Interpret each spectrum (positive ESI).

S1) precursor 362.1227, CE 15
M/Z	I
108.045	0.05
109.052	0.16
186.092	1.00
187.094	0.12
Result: Likely formula C18H19NO7 ([M+H]+, ion C18H20NO7+). Likely class: Organooxygen compounds. Eluted at 5.6 min.
Chance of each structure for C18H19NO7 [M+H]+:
- O=C(O)C1OC(Oc2ccc(Nc3ccccc3)cc2)C(O)C(O)C1O (in silico) (0.19)
- not listed (0.81)
Peak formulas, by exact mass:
- 186.092: C12H12NO+
- 108.045: C6H6NO+

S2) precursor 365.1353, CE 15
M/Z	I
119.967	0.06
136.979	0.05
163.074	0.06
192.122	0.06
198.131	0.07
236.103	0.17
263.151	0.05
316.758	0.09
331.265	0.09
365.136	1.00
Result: Unknown. Eluted at 8.5 min.

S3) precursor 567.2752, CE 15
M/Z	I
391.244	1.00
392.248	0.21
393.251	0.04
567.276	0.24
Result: Likely formula C27H44O11 ([M+Na]+, ion C27H44NaO11+). Eluted at 5.2 min.
Peak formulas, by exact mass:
- 567.276: precursor
- 391.244: C21H36NaO5+

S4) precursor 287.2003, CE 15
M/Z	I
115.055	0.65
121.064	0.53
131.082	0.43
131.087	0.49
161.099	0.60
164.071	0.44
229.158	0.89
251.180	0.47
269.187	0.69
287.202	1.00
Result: Composition C19H27O2+; not identified further. Eluted at 6.5 min.
Peak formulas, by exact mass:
- 287.202: precursor
- 251.180: C19H23+
- 229.158: C16H21O+
- 131.087: C10H11+
- 121.064: C8H9O+
- 115.055: C9H7+

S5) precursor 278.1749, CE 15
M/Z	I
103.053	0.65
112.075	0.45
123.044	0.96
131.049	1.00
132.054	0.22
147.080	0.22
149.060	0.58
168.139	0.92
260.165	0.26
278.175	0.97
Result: Tentative composition C16H24NO3+. Eluted at 5.7 min.
Peak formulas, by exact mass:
- 278.175: precursor
- 260.165: C16H22NO2+
- 168.139: C10H18NO+
- 149.060: C9H9O2+
- 147.080: C10H11O+
- 131.049: C9H7O+
- 123.044: C7H7O2+
- 112.075: C6H10NO+
- 103.053: C8H7+

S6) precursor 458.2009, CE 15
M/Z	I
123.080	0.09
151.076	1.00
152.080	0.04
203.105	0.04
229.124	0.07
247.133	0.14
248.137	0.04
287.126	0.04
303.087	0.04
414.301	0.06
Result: Likely formula C21H28O10 ([M+NH4]+, ion C21H32NO10+). Likely class: Organooxygen compounds. Eluted at 5.2 min.
Chance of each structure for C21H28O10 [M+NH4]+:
- gamma-CEHC glucuronide, Cc1c(OC2OC(C(=O)O)C(O)C(O)C2O)cc2c(c1C)OC(C)(CCC(=O)O)CC2 (0.45)
- not listed (0.55)
Peak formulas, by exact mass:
- 247.133: C15H19O3+
- 229.124: C15H17O2+
- 151.076: C9H11O2+
- 123.080: C8H11O+

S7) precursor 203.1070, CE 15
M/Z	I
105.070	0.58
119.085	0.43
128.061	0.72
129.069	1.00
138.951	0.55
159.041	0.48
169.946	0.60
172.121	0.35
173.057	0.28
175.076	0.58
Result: Composition C13H15O2+; not identified further. Eluted at 4.9 min.
Peak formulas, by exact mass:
- 175.076: C11H11O2+
- 129.069: C10H9+
- 119.085: C9H11+
- 105.070: C8H9+

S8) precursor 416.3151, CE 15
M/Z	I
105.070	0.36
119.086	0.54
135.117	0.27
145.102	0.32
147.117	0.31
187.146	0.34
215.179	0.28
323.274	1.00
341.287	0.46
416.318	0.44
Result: Composition C26H42NO3+; not identified further. Likely class: Steroids and steroid derivatives. Eluted at 7.5 min.
Peak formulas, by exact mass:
- 416.318: precursor
- 341.287: C24H37O+
- 323.274: C24H35+
- 215.179: C16H23+
- 147.117: C11H15+
- 145.102: C11H13+
- 135.117: C10H15+
- 119.086: C9H11+
- 105.070: C8H9+

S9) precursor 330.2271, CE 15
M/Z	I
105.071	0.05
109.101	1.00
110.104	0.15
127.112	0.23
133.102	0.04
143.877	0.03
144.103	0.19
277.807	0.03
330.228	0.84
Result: Composition C17H32NO5+; not identified further. Eluted at 5.8 min.
Peak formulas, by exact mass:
- 330.228: precursor
- 144.103: C7H14NO2+
- 133.102: C10H13+
- 127.112: C8H15O+
- 109.101: C8H13+
- 105.071: C8H9+

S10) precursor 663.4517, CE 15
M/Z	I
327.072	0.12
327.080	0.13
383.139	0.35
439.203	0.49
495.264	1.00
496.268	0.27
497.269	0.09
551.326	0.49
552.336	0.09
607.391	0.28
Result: Neutral formula C42H63O4P ([M+H]+); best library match Tris(2,4-di-tert-butylphenyl)phosphate, SMILES CC(C)(C)c1ccc(OP(=O)(Oc2ccc(C(C)(C)C)cc2C(C)(C)C)Oc2ccc(C(C)(C)C)cc2C(C)(C)C)c(C(C)(C)C)c1. Belongs to Organic phosphoric acids and derivatives. Eluted at 12.7 min.
Peak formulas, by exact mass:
- 607.391: C38H56O4P+
- 551.326: C34H48O4P+
- 495.264: C30H40O4P+
- 439.203: C26H32O4P+
- 383.139: C22H24O4P+

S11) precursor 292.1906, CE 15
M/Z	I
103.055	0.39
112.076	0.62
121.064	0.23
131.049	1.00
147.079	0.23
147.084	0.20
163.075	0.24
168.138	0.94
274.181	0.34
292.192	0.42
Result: Composition C17H26NO3+; not identified further. Eluted at 6.0 min.
Chance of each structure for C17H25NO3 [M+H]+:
- Levobunolol, CC(C)(C)NCC(O)COc1cccc2c1CCCC2=O (0.07)
- not listed (0.93)
Peak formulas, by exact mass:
- 292.192: precursor
- 274.181: C17H24NO2+
- 168.138: C10H18NO+
- 163.075: C10H11O2+
- 131.049: C9H7O+
- 121.064: C8H9O+
- 112.076: C6H10NO+
- 103.055: C8H7+

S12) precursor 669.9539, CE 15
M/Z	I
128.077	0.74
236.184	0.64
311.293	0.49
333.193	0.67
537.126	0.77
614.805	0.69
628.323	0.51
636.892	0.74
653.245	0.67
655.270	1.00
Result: No annotation. Eluted at 10.3 min.

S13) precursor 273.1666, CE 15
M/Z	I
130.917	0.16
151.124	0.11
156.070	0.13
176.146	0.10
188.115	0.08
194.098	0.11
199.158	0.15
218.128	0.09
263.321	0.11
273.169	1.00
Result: Unassigned. Eluted at 9.6 min.

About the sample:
Instrument: Waters SYNAPT G2-S
